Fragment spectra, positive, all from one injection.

Spectrum(Id="F1", Z="1+", CollisionEnergy=30, PrecMz=196.1700, peaks={81.070: (1, "C6H9+ (C6H13NO lost)"), 84.045: (1, "C4H6NO+ (C8H16 lost)"), 95.086: (1, "C7H11+ (C5H11NO lost)"), 196.170: (100, "precursor")})
Result: The ion is C12H22NO+. Confidence 1.00. tR 9.0 min.

Spectrum(Id="F2", Z="1+", CollisionEnergy=30, PrecMz=366.2645, peaks={88.076: (4, "C4H10NO+"), 88.112: (100, "C5H14N+"), 216.796: 4})
Result: Ion formula probably C21H36NO4+. Confidence 0.77. tR 8.9 min.

Spectrum(Id="F3", Z="1+", CollisionEnergy=30, PrecMz=205.0863, peaks={149.024: (100, "C8H5O3+ (C4H8 lost)")})
Result: The ion is C12H13O3+. Confidence 1.00. tR 8.9 min.

Spectrum(Id="F4", Z="1+", CollisionEnergy=30, PrecMz=324.2175, peaks={84.883: 4, 149.024: (100, "C8H5O3+ (C10H25NO lost)"), 205.086: 16, 219.184: 6})
Result: The ion is C18H30NO4+. Likely class: Benzene and substituted derivatives. Confidence 1.00. tR 8.9 min.
Structure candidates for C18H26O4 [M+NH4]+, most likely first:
Dipentyl phthalate, CCCCCOC(=O)c1ccccc1C(=O)OCCCCC: 10%
none of these: 90%

Spectrum(Id="F5", Z="1+", CollisionEnergy=30, PrecMz=149.0236, peaks={93.034: (4, "C6H5O+ (C2O2 lost)"), 111.044: 1, 121.029: (23, "C7H5O2+ (CO lost)"), 121.040: 6, 149.024: (100, "precursor")})
Result: The ion is C8H5O3+. Confidence 1.00. tR 9.0 min.

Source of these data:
Species: Arabidopsis thaliana
Acquired on: Thermo Q Exactive HF hybrid Orbitrap
Material: plant tissue
Method: lipidomics, CSH C18, positive mode
Title: Arabidopsis Nit1 knockout metabolomics
